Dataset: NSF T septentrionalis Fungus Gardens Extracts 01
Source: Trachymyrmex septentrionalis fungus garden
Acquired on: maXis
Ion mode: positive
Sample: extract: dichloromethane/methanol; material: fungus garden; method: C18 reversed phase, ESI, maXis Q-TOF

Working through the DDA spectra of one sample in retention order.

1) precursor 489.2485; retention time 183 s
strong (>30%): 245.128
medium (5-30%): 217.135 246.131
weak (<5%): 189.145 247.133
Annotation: The ion is C28H33N4O4+. Class: Carboxylic acids and derivatives. Estimated probability 0.98.
Annotated peaks: 245.128: C14H17N2O2+

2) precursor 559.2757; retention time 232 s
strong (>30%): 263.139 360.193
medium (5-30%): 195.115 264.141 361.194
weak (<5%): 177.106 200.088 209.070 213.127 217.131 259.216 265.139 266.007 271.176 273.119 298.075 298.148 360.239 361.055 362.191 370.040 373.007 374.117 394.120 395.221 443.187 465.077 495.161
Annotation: C28H39N4O8+; most likely C28H38N4O8 as [M+H]+. No structure assigned. Estimated probability 0.96.
Annotated peaks: 360.193: C19H26N3O4+ loss of C9H13NO4 | 265.139: C10H21N2O6+ | 263.139: C14H19N2O3+
Structure candidates for C28H38N4O8 [M+H]+, most likely first: CC(C)C(NC(=O)CCC(=O)O)C(=O)N1CCCC1C(=O)N1CCCC1C(=O)NC(Cc1ccccc1)C(=O)O (in silico) 0.14 | something else 0.86

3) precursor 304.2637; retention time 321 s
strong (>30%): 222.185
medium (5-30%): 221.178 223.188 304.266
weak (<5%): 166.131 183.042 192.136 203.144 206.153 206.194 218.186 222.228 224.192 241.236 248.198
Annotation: C20H34NO+; most likely C20H33NO as [M+H]+. No structure assigned. Estimated probability 0.98.
Annotated peaks: 304.266: C20H34NO+ precursor | 222.185: C14H24NO+ loss of C6H10 | 221.178: C14H23NO+•
Structure candidates for C20H33NO [M+H]+, most likely first: 2,4-ditert-butyl-6-(cyclohexylamino)phenol, CC(C)(C)c1cc(NC2CCCCC2)c(O)c(C(C)(C)C)c1 0.22 | CC(C)(C)c1cc(NC2CCCCC2)cc(C(C)(C)C)c1O (in silico) 0.09 | something else 0.69

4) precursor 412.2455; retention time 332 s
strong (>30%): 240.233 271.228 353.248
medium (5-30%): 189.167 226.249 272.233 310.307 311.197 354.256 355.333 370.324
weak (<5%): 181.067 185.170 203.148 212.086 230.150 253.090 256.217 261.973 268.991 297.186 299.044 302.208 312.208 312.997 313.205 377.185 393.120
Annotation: Fragments are those of a lysophosphatidylethanolamine. Mass fits LPE 13:0, C18H38NO7P, as [M+H]+. The spectrum gives chain length, not branching or attachment site.
Annotated peaks: 311.197: C14H32O5P+ loss of C4H7NO2 | 271.228: C16H31O3+ loss of C2H8NO4P | 240.233: C15H30NO+ loss of C3H9O6P

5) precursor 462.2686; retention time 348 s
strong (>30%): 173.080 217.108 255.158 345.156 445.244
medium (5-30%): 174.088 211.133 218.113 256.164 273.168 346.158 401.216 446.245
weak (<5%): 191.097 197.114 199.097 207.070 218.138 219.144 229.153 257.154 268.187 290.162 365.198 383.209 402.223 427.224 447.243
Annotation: C22H40NO9+; most likely C22H36O9 as [M+NH4]+. No structure assigned. Class: Carboxylic acids and derivatives. Estimated probability 0.94.
Annotated peaks: 445.244: C22H37O9+ loss of NH3 | 401.216: C20H33O8+ loss of C2H7NO | 273.168: C14H25O5+ loss of C8H15NO4 | 255.158: C14H23O4+ | 217.108: C10H17O5+ | 211.133: C12H19O3+ | 173.080: C8H13O4+

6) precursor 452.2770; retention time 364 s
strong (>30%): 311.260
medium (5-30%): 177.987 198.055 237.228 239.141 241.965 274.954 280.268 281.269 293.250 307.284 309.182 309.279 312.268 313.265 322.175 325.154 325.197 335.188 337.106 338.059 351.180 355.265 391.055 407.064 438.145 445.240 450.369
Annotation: [M+H]+ of LPE 16:1, C21H42NO7P (rule-based lipid annotation). The chain is known only by its carbons and double bonds.
Annotated peaks: 309.279: C20H37O2+ loss of CH6NO5P | 309.182: C14H30O5P+ loss of C7H13NO2 | 239.141: C10H24O4P+

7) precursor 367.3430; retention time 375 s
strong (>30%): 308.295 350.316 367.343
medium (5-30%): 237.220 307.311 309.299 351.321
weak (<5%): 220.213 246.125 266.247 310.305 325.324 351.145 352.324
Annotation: C21H43N4O+; most likely C21H42N4O as [M+H]+. No structure assigned. Estimated probability 0.98.
Annotated peaks: 367.343: C21H43N4O+ precursor | 350.316: C21H40N3O+ loss of NH3 | 308.295: C20H38NO+ loss of CH5N3 | 307.311: C20H39N2+ loss of CH4N2O
Structure candidates for C21H42N4O [M+H]+, most likely first: N-[2-(diaminomethylideneamino)ethyl]octadec-9-enamide, CCCCCCCCC=CCCCCCCCC(=O)NCCN=C(N)N 0.17 | CCCCCCC=CCCCCCCCCNC(=O)CCCN=C(N)N (in silico) 0.03 | something else 0.80

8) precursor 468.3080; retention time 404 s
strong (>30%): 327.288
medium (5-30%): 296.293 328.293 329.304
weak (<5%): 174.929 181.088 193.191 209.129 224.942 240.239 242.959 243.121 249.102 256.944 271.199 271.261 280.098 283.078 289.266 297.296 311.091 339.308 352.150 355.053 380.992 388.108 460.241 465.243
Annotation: [M+H]+ of LPE 17:0, C22H46NO7P (rule-based lipid annotation).
Annotated peaks: 329.304: C20H41O3+ loss of C2H6NO4P | 327.288: C20H39O3+ loss of C2H8NO4P

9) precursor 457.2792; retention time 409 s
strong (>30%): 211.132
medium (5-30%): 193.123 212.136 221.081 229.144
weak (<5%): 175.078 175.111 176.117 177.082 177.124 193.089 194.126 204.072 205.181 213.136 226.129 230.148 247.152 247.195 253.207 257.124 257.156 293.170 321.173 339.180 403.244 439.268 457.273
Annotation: The ion is C24H41O8+. Estimated probability 0.97.
Annotated peaks: 339.180: C18H27O6+ loss of C6H14O2 | 229.144: C12H21O4+ | 221.081: C12H13O4+ | 211.132: C12H19O3+ | 193.123: C12H17O2+

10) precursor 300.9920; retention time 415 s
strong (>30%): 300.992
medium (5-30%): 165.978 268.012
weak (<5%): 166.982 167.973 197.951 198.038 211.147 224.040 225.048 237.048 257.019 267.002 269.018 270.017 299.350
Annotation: C14H9N2S3+; most likely C14H8N2S3 as [M+H]+. No structure assigned. Class: Benzothiazoles. Estimated probability 0.98.
Annotated peaks: 300.992: C14H9N2S3+ precursor | 268.012: C14H8N2S2+• | 257.019: C13H9N2S2+ loss of CS | 237.048: C14H9N2S+ loss of S2 | 225.048: C13H9N2S+ loss of CS2 | 224.040: C13H8N2S+• | 165.978: C7H4NS2+ loss of C7H5NS
Structure candidates for C14H8N2S3 [M+H]+, most likely first: 1-isothiocyanato-4-(4-isothiocyanatophenyl)sulfanylbenzene, S=C=Nc1ccc(Sc2ccc(N=C=S)cc2)cc1 0.04 | 2-(1,3-benzothiazol-2-ylsulfanyl)-1,3-benzothiazole, c1ccc2sc(Sc3nc4ccccc4s3)nc2c1 0.03 | 1-isothiocyanato-2-(2-isothiocyanatophenyl)sulfanylbenzene, S=C=Nc1ccccc1Sc1ccccc1N=C=S 0.03 | 3-(1,3-benzothiazol-2-yl)-1,3-benzothiazole-2-thione, S=c1sc2ccccc2n1-c1nc2ccccc2s1 0.03 | 2-(4-isothiocyanatophenyl)sulfanyl-1,3-benzothiazole, S=C=Nc1ccc(Sc2nc3ccccc3s2)cc1 0.03 | something else 0.84

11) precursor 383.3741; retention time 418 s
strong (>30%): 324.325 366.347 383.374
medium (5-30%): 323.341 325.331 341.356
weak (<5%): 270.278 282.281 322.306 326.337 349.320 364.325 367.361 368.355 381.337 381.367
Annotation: C22H47N4O+; most likely C22H46N4O as [M+H]+. No structure assigned. Class: Fatty Acyls. Estimated probability 0.98.
Annotated peaks: 366.347: C22H44N3O+ loss of NH3 | 324.325: C21H42NO+ loss of CH5N3 | 323.341: C21H43N2+ loss of CH4N2O
Structure candidates for C22H46N4O [M+H]+, most likely first: CCCCCCCCCCCCCCCCC(=O)NCCCCNC(=N)N (in silico) 0.19 | something else 0.81

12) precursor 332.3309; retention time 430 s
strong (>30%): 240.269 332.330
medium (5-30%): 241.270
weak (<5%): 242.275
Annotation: [M]+ of C23H42N: Benzyl-dimethyl-tetradecylammonium, CCCCCCCCCCCCCC[N+](C)(C)Cc1ccccc1, or an isomer much like it. Class: Benzene and substituted derivatives. Estimated probability 0.93.
Annotated peaks: 332.330: C23H42N+ precursor | 240.269: C16H34N+ loss of C7H8
Structure candidates for C23H42N [M]+, most likely first: Benzyl-dimethyl-tetradecylammonium, CCCCCCCCCCCCCC[N+](C)(C)Cc1ccccc1 0.93 | something else 0.07

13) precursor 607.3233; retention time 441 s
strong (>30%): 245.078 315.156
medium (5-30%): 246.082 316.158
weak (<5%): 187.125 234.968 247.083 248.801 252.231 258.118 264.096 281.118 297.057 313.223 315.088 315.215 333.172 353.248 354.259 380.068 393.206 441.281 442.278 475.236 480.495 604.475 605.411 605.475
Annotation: The ion is C34H48NaO8+. Class: Benzene and substituted derivatives. Estimated probability 0.97.
Annotated peaks: 315.156: C17H24NaO4+ | 245.078: C12H14NaO4+

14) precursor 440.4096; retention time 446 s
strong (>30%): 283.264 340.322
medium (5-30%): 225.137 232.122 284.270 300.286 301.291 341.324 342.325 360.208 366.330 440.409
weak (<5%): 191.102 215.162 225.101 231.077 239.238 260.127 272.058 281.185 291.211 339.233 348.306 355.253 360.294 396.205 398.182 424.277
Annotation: The ion is C27H54NO3+. Estimated probability 0.93.
Annotated peaks: 440.409: C27H54NO3+ precursor | 340.322: C21H42NO2+ loss of C6H12O | 283.264: C18H35O2+ loss of C9H19NO

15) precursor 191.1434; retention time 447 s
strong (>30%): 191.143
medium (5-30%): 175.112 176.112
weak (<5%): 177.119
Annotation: C13H19O+; most likely C13H18O as [M+H]+. No structure assigned. Estimated probability 0.91.
Annotated peaks: 191.143: C13H19O+ precursor | 175.112: C12H15O+ loss of CH4
Structure candidates for C13H18O [M+H]+, most likely first: 1-(4-pentylphenyl)ethanone, CCCCCc1ccc(C(C)=O)cc1 0.31 | something else 0.69

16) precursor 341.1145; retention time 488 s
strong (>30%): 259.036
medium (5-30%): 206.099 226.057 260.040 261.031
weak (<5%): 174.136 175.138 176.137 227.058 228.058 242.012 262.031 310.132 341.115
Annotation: C19H21N2S2+; most likely C19H20N2S2 as [M+H]+. No structure assigned. Class: Benzothiazoles. Estimated probability 0.98.
Annotated peaks: 341.115: C19H21N2S2+ precursor | 259.036: C13H11N2S2+ loss of C6H10 | 226.057: C13H10N2S+• | 206.099: C12H16NS+ loss of C7H5NS

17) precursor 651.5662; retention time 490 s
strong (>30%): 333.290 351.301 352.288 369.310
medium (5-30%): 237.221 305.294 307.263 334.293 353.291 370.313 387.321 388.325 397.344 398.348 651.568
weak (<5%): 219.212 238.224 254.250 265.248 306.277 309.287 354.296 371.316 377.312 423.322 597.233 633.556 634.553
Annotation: C39H75N2O5+; most likely C39H74N2O5 as [M+H]+. No structure assigned. Class: Carboxylic acids and derivatives. Estimated probability 0.99.
Annotated peaks: 651.568: C39H75N2O5+ precursor | 387.321: C21H43N2O4+ | 369.310: C21H41N2O3+ | 352.288: C24H36N2+• | 351.301: C21H39N2O2+ | 333.290: C21H37N2O+ | 307.263: C20H35O2+ | 305.294: C20H37N2+ | 237.221: C16H29O+
Structure candidates for C39H74N2O5 [M+H]+, most likely first: CCCCCCCCC=CCCCCCCCC(=O)OC(CCCCCCCCCCCCC)CC(=O)NC(CCCN)C(=O)O (in silico) 0.08 | CCCCCCCCC=CCCCCCCCC(=O)OC(CCCCCCCC)CCCCCCC(=O)NC(CCCN)C(=O)O 0.07 | something else 0.85

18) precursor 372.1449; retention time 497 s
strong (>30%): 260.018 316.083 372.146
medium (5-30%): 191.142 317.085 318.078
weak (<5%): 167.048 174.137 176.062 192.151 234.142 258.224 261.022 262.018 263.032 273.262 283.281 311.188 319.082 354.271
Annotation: C21H26NOS2+; most likely C21H25NOS2 as [M+H]+. No structure assigned. Class: Benzothiazoles. Estimated probability 0.93.
Annotated peaks: 372.146: C21H26NOS2+ precursor | 316.083: C17H18NOS2+ loss of C4H8 | 260.018: C13H10NOS2+ loss of C8H16
Structure candidates for C21H25NOS2 [M+H]+, most likely first: CC(C)(C)c1cc(Sc2nc3ccccc3s2)cc(C(C)(C)C)c1O (in silico) 0.19 | CC(C)(C)c1cc(Sc2nc3ccccc3s2)c(O)c(C(C)(C)C)c1 (in silico) 0.04 | something else 0.77

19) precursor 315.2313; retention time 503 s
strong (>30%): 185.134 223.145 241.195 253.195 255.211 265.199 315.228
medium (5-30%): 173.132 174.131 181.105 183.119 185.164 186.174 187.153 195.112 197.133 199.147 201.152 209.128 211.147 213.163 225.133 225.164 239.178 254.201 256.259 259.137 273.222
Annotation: The ion is C21H31O2+. Estimated probability 0.96.
Annotated peaks: 315.228: C21H31O2+ precursor | 273.222: C19H29O+ loss of C2H2O | 255.211: C19H27+ loss of C2H4O2 | 253.195: C19H25+ loss of C2H6O2 | 241.195: C18H25+ loss of C3H6O2 | 239.178: C18H23+ loss of C3H8O2 | 225.164: C17H21+ loss of C4H10O2 | 213.163: C16H21+ loss of C5H10O2 | 211.147: C16H19+ loss of C5H12O2 | 199.147: C15H19+ loss of C6H12O2 | 197.133: C15H17+ loss of C6H14O2 | 173.132: C13H17+ loss of C8H14O2
Structure candidates, most likely first: Methyl dehydroabietate, COC(=O)C1(C)CCCC2(C)c3ccc(C(C)C)cc3CCC12 as [M+H]+ 0.29 | C=C1CC23CCC4C(C)(C(=O)OC)CCCC4(C)C2=CCC1C3 as [M+H]+ 0.07 | C=CC1(C)C=C2C(O)CC3C(C)(C(=O)OC)CCCC3(C)C2CC1 as [M+H-H2O]+ 0.07 | something else 0.57

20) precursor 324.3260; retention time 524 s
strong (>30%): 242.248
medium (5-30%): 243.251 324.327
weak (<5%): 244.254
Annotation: C21H42NO+; most likely C21H41NO as [M+H]+. No structure assigned. Estimated probability 0.96.
Annotated peaks: 324.327: C21H42NO+ precursor | 242.248: C15H32NO+ loss of C6H10
Structure candidates for C21H41NO [M+H]+, most likely first: CCCCCCCCCCCCCCC(=O)NC1CCCCC1 (in silico) 0.10 | something else 0.90

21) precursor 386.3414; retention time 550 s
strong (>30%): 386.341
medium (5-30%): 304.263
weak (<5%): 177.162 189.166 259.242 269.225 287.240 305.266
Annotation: C26H44NO+; most likely C26H43NO as [M+H]+. No structure assigned. Estimated probability 0.94.
Annotated peaks: 386.341: C26H44NO+ precursor | 304.263: C20H34NO+ loss of C6H10 | 269.225: C20H29+ loss of C6H15NO | 259.242: C19H31+ loss of C7H13NO
Structure candidates for C26H43NO [M+H]+, most likely first: CC1CCC2C(CCC3C2CCC2(C)C(C(=O)NC4CCCCC4)CCC32)C1 0.05 | CCC1(C)CC=C2C(CCC3C(C)(C(=O)NC4CCCCC4)CCCC23C)C1 (in silico) 0.05 | C=C1CCC2C(CC)(CCC3C(C)(C(=O)NC4CCCCC4)CCCC23C)C1 0.03 | something else 0.87

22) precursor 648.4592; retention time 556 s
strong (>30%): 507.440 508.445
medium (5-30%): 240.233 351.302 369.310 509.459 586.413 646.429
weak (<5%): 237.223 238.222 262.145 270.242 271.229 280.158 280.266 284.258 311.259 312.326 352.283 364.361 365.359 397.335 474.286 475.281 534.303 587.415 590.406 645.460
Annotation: Lipid: PE 29:1 (C34H66NO8P, [M+H]+).
Annotated peaks: 507.440: C32H59O4+ loss of C2H8NO4P | 352.283: C21H38NO3+ | 351.302: C19H44O3P+ | 270.242: C16H32NO2+
